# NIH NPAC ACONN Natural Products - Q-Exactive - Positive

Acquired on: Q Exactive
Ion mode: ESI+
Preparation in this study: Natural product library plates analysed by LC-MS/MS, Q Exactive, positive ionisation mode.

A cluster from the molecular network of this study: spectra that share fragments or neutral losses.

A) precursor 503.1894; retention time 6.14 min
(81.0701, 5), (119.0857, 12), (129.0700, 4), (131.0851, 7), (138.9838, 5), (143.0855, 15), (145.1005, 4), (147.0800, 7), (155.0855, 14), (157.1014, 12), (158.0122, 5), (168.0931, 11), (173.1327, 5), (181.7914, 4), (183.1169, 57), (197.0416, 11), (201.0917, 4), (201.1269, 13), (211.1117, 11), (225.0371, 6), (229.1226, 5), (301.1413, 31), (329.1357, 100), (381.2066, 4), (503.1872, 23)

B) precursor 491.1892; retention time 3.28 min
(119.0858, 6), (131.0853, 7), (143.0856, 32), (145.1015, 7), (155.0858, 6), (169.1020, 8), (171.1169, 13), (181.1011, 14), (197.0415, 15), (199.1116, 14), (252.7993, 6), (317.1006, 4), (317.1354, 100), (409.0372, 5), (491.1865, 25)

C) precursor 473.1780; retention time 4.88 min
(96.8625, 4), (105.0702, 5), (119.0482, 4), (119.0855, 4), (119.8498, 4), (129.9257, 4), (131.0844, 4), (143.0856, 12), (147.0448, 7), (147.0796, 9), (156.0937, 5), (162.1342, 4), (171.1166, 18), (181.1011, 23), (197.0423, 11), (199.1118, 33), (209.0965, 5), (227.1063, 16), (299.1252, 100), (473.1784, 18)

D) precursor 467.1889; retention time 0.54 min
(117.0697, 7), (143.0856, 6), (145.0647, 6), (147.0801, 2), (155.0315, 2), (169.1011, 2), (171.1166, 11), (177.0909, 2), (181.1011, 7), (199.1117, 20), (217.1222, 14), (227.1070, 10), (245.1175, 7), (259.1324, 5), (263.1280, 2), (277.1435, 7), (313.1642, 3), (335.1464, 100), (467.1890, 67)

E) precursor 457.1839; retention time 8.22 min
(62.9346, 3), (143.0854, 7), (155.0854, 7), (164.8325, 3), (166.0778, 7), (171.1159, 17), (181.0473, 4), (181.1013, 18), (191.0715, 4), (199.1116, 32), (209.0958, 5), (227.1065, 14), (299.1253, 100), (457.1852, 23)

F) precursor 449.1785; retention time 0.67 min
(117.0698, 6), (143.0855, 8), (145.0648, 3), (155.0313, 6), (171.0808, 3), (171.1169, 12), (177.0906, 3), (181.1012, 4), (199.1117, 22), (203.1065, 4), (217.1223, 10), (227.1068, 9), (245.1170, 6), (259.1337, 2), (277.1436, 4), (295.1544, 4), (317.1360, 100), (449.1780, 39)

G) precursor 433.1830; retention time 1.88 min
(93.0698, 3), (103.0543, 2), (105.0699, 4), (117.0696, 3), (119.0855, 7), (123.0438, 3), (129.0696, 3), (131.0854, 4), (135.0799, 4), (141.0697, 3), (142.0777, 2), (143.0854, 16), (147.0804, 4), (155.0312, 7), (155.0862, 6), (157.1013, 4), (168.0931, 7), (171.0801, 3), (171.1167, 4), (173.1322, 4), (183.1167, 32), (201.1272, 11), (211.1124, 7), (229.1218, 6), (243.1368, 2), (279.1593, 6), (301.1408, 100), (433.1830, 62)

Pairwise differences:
D - F: 18.0104 (+H2O)
D - G: 34.0059 (+H2O2)
B - F: 42.0107 (+C2H2O)
B - C: 18.0113 (+H2O)
A - B: 12.0002 (+C)
C - E: 15.9941 (+O)

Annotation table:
D: Assigned ions: 335.1464 C16H24NaO6+, 277.1435 C16H21O4+, 227.1070 C15H15O2+, 217.1222 C14H17O2+, 199.1117 C14H15O+, 171.1166 C13H15+. C21H32O10, [M+Na]+, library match (level 2). SMILES OC1C(C(=C)C(=O)OC)C(OC(=O)C(=C)C(O)CO)CC2(C)C(O)CCC(O)(CO)C12 A positional isomer or stereoisomer could give the same spectrum. Belongs to Lipids and lipid-like molecules / Prenol lipids.
F: Likely formula C21H30O9 ([M+Na]+, ion C21H30NaO9+). Class: Prenol lipids. (p = 0.99)
G: Likely formula C21H30O8 ([M+Na]+, ion C21H30NaO8+). Class: Prenol lipids.
B: Fragments: 317.1354 C16H22NaO5+, 143.0856 C11H11+. Likely formula C23H32O10 ([M+Na]+, ion C23H32NaO10+). Class: Prenol lipids. (p = 0.97)
C: Likely formula C23H30O9 ([M+Na]+, ion C23H30NaO9+). Class: Prenol lipids.
A: Level 3: related to the [M+Na]+ ion of a known compound, C=CC1(C)CC(OC(=O)C(=CCOC(C)=O)CO)C(C(=C)C(=O)OC)C(O)C1C(=C)CO, with +CO (+27.9949 Da). That gives C24H32O10 ([M+Na]+). Treat the relationship as a lead only.
E: Likely formula C23H30O8 ([M+Na]+, ion C23H30NaO8+).
